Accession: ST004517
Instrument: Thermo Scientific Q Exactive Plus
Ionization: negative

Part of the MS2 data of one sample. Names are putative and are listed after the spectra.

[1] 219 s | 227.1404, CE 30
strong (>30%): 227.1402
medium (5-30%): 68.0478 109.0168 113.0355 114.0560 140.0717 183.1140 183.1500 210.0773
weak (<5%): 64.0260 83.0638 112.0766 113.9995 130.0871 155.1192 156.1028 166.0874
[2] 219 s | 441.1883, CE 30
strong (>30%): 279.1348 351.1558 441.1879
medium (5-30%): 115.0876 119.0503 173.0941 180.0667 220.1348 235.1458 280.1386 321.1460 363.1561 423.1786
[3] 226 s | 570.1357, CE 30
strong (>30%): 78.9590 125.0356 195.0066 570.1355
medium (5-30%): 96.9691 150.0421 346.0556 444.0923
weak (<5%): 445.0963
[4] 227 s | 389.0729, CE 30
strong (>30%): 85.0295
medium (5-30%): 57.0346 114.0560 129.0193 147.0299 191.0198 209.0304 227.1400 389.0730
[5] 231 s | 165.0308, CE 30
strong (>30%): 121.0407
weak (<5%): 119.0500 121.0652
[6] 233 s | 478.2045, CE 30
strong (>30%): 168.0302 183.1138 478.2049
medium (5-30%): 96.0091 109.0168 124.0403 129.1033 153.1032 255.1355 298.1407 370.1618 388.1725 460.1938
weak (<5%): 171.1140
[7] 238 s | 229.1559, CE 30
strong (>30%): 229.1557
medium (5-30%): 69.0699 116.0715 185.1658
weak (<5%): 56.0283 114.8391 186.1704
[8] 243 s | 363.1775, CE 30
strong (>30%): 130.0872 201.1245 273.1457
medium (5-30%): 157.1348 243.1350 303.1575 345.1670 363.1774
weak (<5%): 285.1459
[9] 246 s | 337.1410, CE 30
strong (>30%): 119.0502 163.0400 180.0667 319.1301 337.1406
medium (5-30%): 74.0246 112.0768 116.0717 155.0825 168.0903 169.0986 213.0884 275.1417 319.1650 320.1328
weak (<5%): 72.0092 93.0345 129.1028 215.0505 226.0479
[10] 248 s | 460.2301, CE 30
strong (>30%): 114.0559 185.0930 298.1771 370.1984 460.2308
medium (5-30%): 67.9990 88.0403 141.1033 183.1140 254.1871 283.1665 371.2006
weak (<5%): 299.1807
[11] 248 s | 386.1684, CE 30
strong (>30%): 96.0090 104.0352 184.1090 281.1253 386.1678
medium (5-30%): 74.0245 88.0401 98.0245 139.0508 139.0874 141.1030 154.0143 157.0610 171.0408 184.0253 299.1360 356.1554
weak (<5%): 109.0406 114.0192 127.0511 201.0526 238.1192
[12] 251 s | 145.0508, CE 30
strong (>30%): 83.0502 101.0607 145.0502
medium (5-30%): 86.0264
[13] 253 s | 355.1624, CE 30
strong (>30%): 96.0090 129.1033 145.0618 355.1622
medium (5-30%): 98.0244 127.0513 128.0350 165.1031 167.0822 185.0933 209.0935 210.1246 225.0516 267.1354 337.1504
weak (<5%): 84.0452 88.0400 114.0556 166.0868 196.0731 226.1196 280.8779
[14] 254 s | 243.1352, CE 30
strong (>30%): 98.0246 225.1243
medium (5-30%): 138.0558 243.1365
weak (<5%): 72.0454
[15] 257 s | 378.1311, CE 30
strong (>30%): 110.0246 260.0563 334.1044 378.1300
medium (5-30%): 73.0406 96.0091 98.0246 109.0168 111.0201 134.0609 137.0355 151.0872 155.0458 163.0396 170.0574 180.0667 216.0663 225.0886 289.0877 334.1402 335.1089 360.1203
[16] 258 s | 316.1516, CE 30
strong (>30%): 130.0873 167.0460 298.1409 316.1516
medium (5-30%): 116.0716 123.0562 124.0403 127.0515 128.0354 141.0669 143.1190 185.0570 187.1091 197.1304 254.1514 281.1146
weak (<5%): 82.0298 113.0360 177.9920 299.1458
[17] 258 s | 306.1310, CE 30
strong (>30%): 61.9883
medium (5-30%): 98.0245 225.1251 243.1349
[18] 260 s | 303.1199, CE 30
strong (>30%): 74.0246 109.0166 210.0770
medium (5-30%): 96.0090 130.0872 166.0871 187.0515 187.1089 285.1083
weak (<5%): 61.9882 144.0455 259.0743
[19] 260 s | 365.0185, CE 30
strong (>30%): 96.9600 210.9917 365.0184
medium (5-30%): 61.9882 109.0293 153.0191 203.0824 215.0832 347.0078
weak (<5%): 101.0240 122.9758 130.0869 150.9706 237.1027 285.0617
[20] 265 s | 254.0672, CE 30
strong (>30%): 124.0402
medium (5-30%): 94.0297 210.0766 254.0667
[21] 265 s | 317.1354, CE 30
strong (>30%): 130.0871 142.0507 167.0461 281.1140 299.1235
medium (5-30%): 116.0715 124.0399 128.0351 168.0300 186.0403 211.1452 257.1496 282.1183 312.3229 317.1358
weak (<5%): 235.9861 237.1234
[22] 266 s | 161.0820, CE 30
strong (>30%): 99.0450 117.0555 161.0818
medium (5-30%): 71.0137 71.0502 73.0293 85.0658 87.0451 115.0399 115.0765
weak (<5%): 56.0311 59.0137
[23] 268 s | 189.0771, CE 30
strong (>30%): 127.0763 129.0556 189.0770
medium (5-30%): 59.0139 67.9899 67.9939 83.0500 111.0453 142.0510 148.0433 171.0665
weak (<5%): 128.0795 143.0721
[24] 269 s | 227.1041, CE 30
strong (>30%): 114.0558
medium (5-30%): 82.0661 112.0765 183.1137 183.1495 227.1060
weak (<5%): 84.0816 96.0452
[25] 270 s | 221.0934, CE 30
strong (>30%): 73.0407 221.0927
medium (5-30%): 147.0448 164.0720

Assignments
1 (227.1404): Ion C11H19N2O3-, likely [M-H]- of C11H20N2O3; structure open. Class: Carboxylic acids and derivatives.
Peak assignments: m/z 109.0168 C5H3NO2-•; m/z 112.0766 C6H10NO-; m/z 113.0355 C4H5N2O2-; m/z 114.0560 C5H8NO2-; m/z 130.0871 C6H12NO2- (C5H7NO lost); m/z 140.0717 C7H10NO2- (C4H9NO lost); m/z 155.1192 C8H15N2O- (C3H4O2 lost); m/z 156.1028 C8H14NO2- (C3H5NO lost); m/z 166.0874 C9H12NO2- (C2H7NO lost); m/z 183.1140 C9H15N2O2- (C2H4O lost); m/z 183.1500 C10H19N2O- (CO2 lost); m/z 227.1402 precursor
Ranked candidates for C11H20N2O3 [M-H]-: Leucylproline, CC(C)CC(N)C(=O)N1CCCC1C(=O)O (22%); H-Ile-Pro-OH, CCC(C)C(N)C(=O)N1CCCC1C(=O)O (8%); something else (70%)
2 (441.1883): Ion C20H29N2O9-, likely [M-H]- of C20H30N2O9; structure open. Confidence 0.80.
Peak assignments: m/z 115.0876 C5H11N2O-; m/z 119.0503 C8H7O-; m/z 173.0941 C7H13N2O3-; m/z 180.0667 C9H10NO3-; m/z 220.1348 C13H18NO2-; m/z 235.1458 C13H19N2O2-; m/z 279.1348 C14H19N2O4-; m/z 321.1460 C16H21N2O5-; m/z 351.1558 C17H23N2O6- (C3H6O3 lost); m/z 363.1561 C18H23N2O6- (C2H6O3 lost); m/z 423.1786 C20H27N2O8- (H2O lost); m/z 441.1879 precursor
Ranked candidates for C20H30N2O9 [M-H]-: CC(C)C(NCC(=O)C(O)C(O)C(O)CO)C(=O)NC(Cc1ccc(O)cc1)C(=O)O (in silico) (9%); CC(C)C(NC1(CO)OCC(O)C(O)C1O)C(=O)NC(Cc1ccc(O)cc1)C(=O)O (5%); something else (86%)
3 (570.1357): Composition C20H25N7O11P-; not identified further. Class: Pyrimidine nucleotides.
Peak assignments: m/z 78.9590 O3P-; m/z 96.9691 H2O4P-; m/z 125.0356 C5H5N2O2-; m/z 150.0421 C5H4N5O-; m/z 195.0066 C5H8O6P-; m/z 570.1355 precursor
4 (389.0729): Ion C15H17O12-, likely [M-H]- of C15H18O12; structure open. Class: Organooxygen compounds.
Peak assignments: m/z 57.0346 C3H5O-; m/z 85.0295 C4H5O2-; m/z 129.0193 C5H5O4-; m/z 147.0299 C5H7O5-; m/z 191.0198 C6H7O7-; m/z 209.0304 C6H9O8-; m/z 389.0730 precursor
Ranked candidates for C15H18O12 [M-H]-: COc1cc(C(=O)OC(C(=O)O)C(O)C(O)C(O)C(=O)O)cc(OC)c1O (in silico) (21%); something else (79%)
5 (165.0308): Ion C7H5N2O3-, likely [M-H]- of C7H6N2O3; structure open. Class: Pyridines and derivatives. Confidence 0.99.
Peak assignments: m/z 121.0407 C6H5N2O- (CO2 lost)
6 (478.2045): Ion C19H32N3O11-, likely [M-H]- of C19H33N3O11; structure open. Class: Carboxylic acids and derivatives.
Peak assignments: m/z 96.0091 C4H2NO2-; m/z 124.0403 C6H6NO2-; m/z 129.1033 C6H13N2O-; m/z 153.1032 C8H13N2O-; m/z 168.0302 C7H6NO4-; m/z 171.1140 C8H15N2O2-; m/z 183.1138 C9H15N2O2-; m/z 255.1355 C12H19N2O4-; m/z 298.1407 C13H20N3O5-; m/z 370.1618 C16H24N3O7-; m/z 388.1725 C16H26N3O8- (C3H6O3 lost); m/z 460.1938 C19H30N3O10- (H2O lost); m/z 478.2049 precursor
7 (229.1559): Ion C11H21N2O3-, likely [M-H]- of C11H22N2O3; structure open. Class: Carboxylic acids and derivatives.
Peak assignments: m/z 116.0715 C5H10NO2-; m/z 185.1658 C10H21N2O- (CO2 lost); m/z 229.1557 precursor
Ranked candidates for C11H22N2O3 [M-H]-: Leucylvaline, CC(C)CC(N)C(=O)NC(C(=O)O)C(C)C (12%); H-Ile-Val-OH, CCC(C)C(N)C(=O)NC(C(=O)O)C(C)C (4%); something else (84%)
8 (363.1775): Ion C15H27N2O8-, likely [M-H]- of C15H28N2O8; structure open. Class: Carboxylic acids and derivatives. Confidence 0.99.
Peak assignments: m/z 130.0872 C6H12NO2-; m/z 157.1348 C8H17N2O-; m/z 201.1245 C9H17N2O3-; m/z 243.1350 C11H19N2O4-; m/z 273.1457 C12H21N2O5- (C3H6O3 lost); m/z 285.1459 C13H21N2O5- (C2H6O3 lost); m/z 345.1670 C15H25N2O7- (H2O lost); m/z 363.1774 precursor
9 (337.1410): Ion C16H21N2O6-, likely [M-H]- of C16H22N2O6; structure open. Class: Carboxylic acids and derivatives. Confidence 1.00.
Peak assignments: m/z 72.0092 C2H2NO2-; m/z 74.0246 C2H4NO2-; m/z 93.0345 C6H5O-; m/z 112.0768 C6H10NO-; m/z 116.0717 C5H10NO2-; m/z 119.0502 C8H7O-; m/z 129.1028 C6H13N2O-; m/z 155.0825 C7H11N2O2-; m/z 163.0400 C9H7O3-; m/z 169.0986 C8H13N2O2-; m/z 180.0667 C9H10NO3-; m/z 213.0884 C9H13N2O4-; m/z 319.1301 C16H19N2O5- (H2O lost); m/z 337.1406 precursor
10 (460.2301): Ion C20H34N3O9-, likely [M-H]- of C20H35N3O9; structure open. Class: Carboxylic acids and derivatives. Confidence 0.97.
Peak assignments: m/z 88.0403 C3H6NO2-; m/z 114.0559 C5H8NO2-; m/z 141.1033 C7H13N2O-; m/z 183.1140 C9H15N2O2-; m/z 185.0930 C8H13N2O3-; m/z 254.1871 C13H24N3O2-; m/z 283.1665 C14H23N2O4-; m/z 298.1771 C14H24N3O4-; m/z 370.1984 C17H28N3O6- (C3H6O3 lost); m/z 460.2308 precursor
Ranked candidates for C20H35N3O9 [M-H]-: CC(C)CC(NCC(=O)C(O)C(O)C(O)CO)C(=O)NC(C)C(=O)N1CCCC1C(=O)O (in silico) (4%); CCC(C)C(NCC(=O)C(O)C(O)C(O)CO)C(=O)NC(C)C(=O)N1CCCC1C(=O)O (in silico) (4%); CCC(C)C(NC(=O)C(C)NCC(=O)C(O)C(O)C(O)CO)C(=O)N1CCCC1C(=O)O (in silico) (4%); CC(C)CC(NC(=O)C(C)NCC(=O)C(O)C(O)C(O)CO)C(=O)N1CCCC1C(=O)O (in silico) (3%); something else (85%)
11 (386.1684): Ion C15H24N5O7-, likely [M-H]- of C15H25N5O7; structure open. Class: Polypeptides.
Peak assignments: m/z 74.0245 C2H4NO2-; m/z 88.0401 C3H6NO2-; m/z 96.0090 C4H2NO2-; m/z 98.0245 C4H4NO2-; m/z 104.0352 C3H6NO3-; m/z 109.0406 C5H5N2O-; m/z 114.0192 C4H4NO3-; m/z 127.0511 C5H7N2O2-; m/z 139.0508 C6H7N2O2-; m/z 139.0874 C7H11N2O-; m/z 141.1030 C7H13N2O-; m/z 154.0143 C6H4NO4-; m/z 157.0610 C6H9N2O3-; m/z 171.0408 C6H7N2O4-; m/z 184.0253 C7H6NO5-; m/z 184.1090 C8H14N3O2-; m/z 238.1192 C11H16N3O3-; m/z 281.1253 C12H17N4O4-; m/z 299.1360 C12H19N4O5- (C3H5NO2 lost); m/z 386.1678 precursor
Ranked candidates for C15H25N5O7 [M-H]-: CC(NC(=O)C1CCCN1)C(=O)NC(CC(N)=O)C(=O)NC(CO)C(=O)O (in silico) (9%); CC(N)C(=O)N1CCCC1C(=O)NC(CC(N)=O)C(=O)NC(CO)C(=O)O (in silico) (6%); something else (85%)
12 (145.0508): Composition C6H9O4-; not identified further. Confidence 1.00.
Peak assignments: m/z 83.0502 C5H7O- (CH2O3 lost); m/z 101.0607 C5H9O2- (CO2 lost); m/z 145.0502 precursor
13 (355.1624): Ion C15H23N4O6-, likely [M-H]- of C15H24N4O6; structure open.
Peak assignments: m/z 84.0452 C4H6NO-; m/z 88.0400 C3H6NO2-; m/z 96.0090 C4H2NO2-; m/z 98.0244 C4H4NO2-; m/z 114.0556 C5H8NO2-; m/z 127.0513 C5H7N2O2-; m/z 128.0350 C5H6NO3-; m/z 129.1033 C6H13N2O-; m/z 145.0618 C5H9N2O3-; m/z 165.1031 C9H13N2O-; m/z 166.0868 C9H12NO2-; m/z 167.0822 C8H11N2O2-; m/z 185.0933 C8H13N2O3-; m/z 196.0731 C8H10N3O3-; m/z 209.0935 C10H13N2O3-; m/z 210.1246 C10H16N3O2-; m/z 225.0516 C9H9N2O5-; m/z 226.1196 C10H16N3O3-; m/z 267.1354 C13H19N2O4- (C2H4N2O2 lost); m/z 337.1504 C15H21N4O5- (H2O lost); m/z 355.1622 precursor
14 (243.1352): Ion C11H19N2O4-, likely [M-H]- of C11H20N2O4; structure open.
Peak assignments: m/z 72.0454 C3H6NO-; m/z 98.0246 C4H4NO2-; m/z 138.0558 C7H8NO2-; m/z 225.1243 C11H17N2O3- (H2O lost); m/z 243.1365 precursor
Ranked candidates for C11H20N2O4 [M-H]-: 4-(3-morpholin-4-ylpropylamino)-4-oxobutanoic acid, O=C(O)CCC(=O)NCCCN1CCOCC1 (23%); CC(=O)NCCCCCNC(=O)CCC(=O)O (in silico) (3%); something else (74%)
15 (378.1311): Ion C17H20N3O7-, likely [M-H]- of C17H21N3O7; structure open. Confidence 0.77.
Peak assignments: m/z 73.0406 C2H5N2O-; m/z 96.0091 C4H2NO2-; m/z 98.0246 C4H4NO2-; m/z 109.0168 C5H3NO2-•; m/z 110.0246 C5H4NO2-; m/z 111.0201 C4H3N2O2-; m/z 134.0609 C8H8NO-; m/z 137.0355 C6H5N2O2-; m/z 151.0872 C8H11N2O-; m/z 155.0458 C6H7N2O3-; m/z 163.0396 C9H7O3-; m/z 170.0574 C6H8N3O3-; m/z 180.0667 C9H10NO3-; m/z 216.0663 C12H10NO3-; m/z 225.0886 C10H13N2O4-; m/z 260.0563 C13H10NO5-; m/z 334.1044 C15H16N3O6- (C2H4O lost); m/z 334.1402 C16H20N3O5- (CO2 lost); m/z 360.1203 C17H18N3O6- (H2O lost); m/z 378.1300 precursor
Ranked candidates for C17H21N3O7 [M-H]-: Tyr-FMDP, COC(=O)C=CC(=O)NCC(NC(=O)C(N)Cc1ccc(O)cc1)C(=O)O (6%); COC(=O)C=CC(=O)NCC(N)C(=O)NC(Cc1ccc(O)cc1)C(=O)O (4%); something else (90%)
16 (316.1516): Ion C13H22N3O6-, likely [M-H]- of C13H23N3O6; structure open. Confidence 0.99.
Peak assignments: m/z 82.0298 C4H4NO-; m/z 113.0360 C4H5N2O2-; m/z 116.0716 C5H10NO2-; m/z 123.0562 C6H7N2O-; m/z 124.0403 C6H6NO2-; m/z 127.0515 C5H7N2O2-; m/z 128.0354 C5H6NO3-; m/z 130.0873 C6H12NO2-; m/z 141.0669 C6H9N2O2-; m/z 143.1190 C7H15N2O-; m/z 167.0460 C7H7N2O3-; m/z 185.0570 C7H9N2O4-; m/z 187.1091 C8H15N2O3-; m/z 197.1304 C10H17N2O2-; m/z 254.1514 C12H20N3O3- (CH2O3 lost); m/z 281.1146 C13H17N2O5- (H2O + NH3 lost); m/z 298.1409 C13H20N3O5- (H2O lost); m/z 316.1516 precursor
17 (306.1310): Composition C11H20N3O7-; not identified further.
Peak assignments: m/z 98.0245 C4H4NO2-
18 (303.1199): Ion formula probably C12H19N2O7-. Class: Carboxylic acids and derivatives.
Peak assignments: m/z 74.0246 C2H4NO2-; m/z 96.0090 C4H2NO2-; m/z 109.0166 C5H3NO2-•; m/z 130.0872 C6H12NO2-; m/z 144.0455 C9H6NO-; m/z 166.0871 C9H12NO2-; m/z 187.0515 C10H7N2O2-; m/z 187.1089 C8H15N2O3-; m/z 210.0770 C10H12NO4- (C2H7NO3 lost); m/z 285.1083 C12H17N2O6- (H2O lost)
19 (365.0185): Composition C12H13O11S-; not identified further.
Peak assignments: m/z 96.9600 HO4S-; m/z 101.0240 C4H5O3-; m/z 109.0293 C6H5O2-; m/z 122.9758 C2H3O4S-; m/z 150.9706 C3H3O5S-; m/z 153.0191 C7H5O4-; m/z 210.9917 C5H7O7S-; m/z 285.0617 C12H13O8- (SO3 lost); m/z 347.0078 C12H11O10S- (H2O lost); m/z 365.0184 precursor
20 (254.0672): Ion C11H12NO6-, likely [M-H]- of C11H13NO6; structure open. Confidence 0.98.
Peak assignments: m/z 94.0297 C5H4NO-; m/z 124.0402 C6H6NO2-; m/z 210.0766 C10H12NO4- (CO2 lost); m/z 254.0667 precursor
Ranked candidates for C11H13NO6 [M-H]-: O=Cc1ccc(CO)n1C(CCC(=O)O)C(=O)O (in silico) (19%); 2-(3-hydroxy-2-methyl-4-oxo-1-pyridinyl)pentanedioic acid, Cc1c(O)c(=O)ccn1C(CCC(=O)O)C(=O)O (3%); something else (78%)
21 (317.1354): Ion C13H21N2O7-, likely [M-H]- of C13H22N2O7; structure open. Class: Carboxylic acids and derivatives. Confidence 1.00.
Peak assignments: m/z 116.0715 C5H10NO2-; m/z 124.0399 C6H6NO2-; m/z 128.0351 C5H6NO3-; m/z 130.0871 C6H12NO2-; m/z 142.0507 C6H8NO3-; m/z 167.0461 C7H7N2O3-; m/z 168.0300 C7H6NO4-; m/z 186.0403 C7H8NO5-; m/z 211.1452 C11H19N2O2-; m/z 237.1234 C12H17N2O3- (CH4O4 lost); m/z 281.1140 C13H17N2O5- (2 H2O lost); m/z 317.1358 precursor
Ranked candidates for C13H22N2O7 [M-H]-: CC(C)CC(NC(=O)CNC(CCC(=O)O)C(=O)O)C(=O)O (in silico) (15%); CCC(C)C(NC(=O)CNC(CCC(=O)O)C(=O)O)C(=O)O (in silico) (9%); something else (76%)
22 (161.0820): Composition C7H13O4-; not identified further.
Peak assignments: m/z 59.0137 C2H3O2-; m/z 71.0137 C3H3O2- (C4H10O2 lost); m/z 71.0502 C4H7O- (C3H6O3 lost); m/z 73.0293 C3H5O2- (C4H8O2 lost); m/z 85.0658 C5H9O- (C2H4O3 lost); m/z 87.0451 C4H7O2- (C3H6O2 lost); m/z 99.0450 C5H7O2- (C2H6O2 lost); m/z 115.0399 C5H7O3- (C2H6O lost); m/z 115.0765 C6H11O2- (CH2O2 lost); m/z 117.0555 C5H9O3- (C2H4O lost); m/z 161.0818 precursor
23 (189.0771): Composition C8H13O5-; not identified further.
Peak assignments: m/z 59.0139 C2H3O2-; m/z 83.0500 C5H7O-; m/z 111.0453 C6H7O2- (C2H6O3 lost); m/z 127.0763 C7H11O2- (CH2O3 lost); m/z 129.0556 C6H9O3- (C2H4O2 lost); m/z 143.0721 C7H11O3- (CH2O2 lost); m/z 171.0665 C8H11O4- (H2O lost); m/z 189.0770 precursor
24 (227.1041): Composition C10H15N2O4-; not identified further. Class: Carboxylic acids and derivatives. Possibly formed in the source. Confidence 1.00.
Peak assignments: m/z 82.0661 C5H8N-; m/z 84.0816 C5H10N-; m/z 96.0452 C5H6NO-; m/z 112.0765 C6H10NO-; m/z 114.0558 C5H8NO2-; m/z 183.1137 C9H15N2O2- (CO2 lost); m/z 227.1060 precursor
25 (221.0934): Composition C11H13N2O3-; not identified further. Class: Carboxylic acids and derivatives.
Peak assignments: m/z 73.0407 C2H5N2O-; m/z 147.0448 C9H7O2- (C2H6N2O lost); m/z 164.0720 C9H10NO2- (C2H3NO lost); m/z 221.0927 precursor
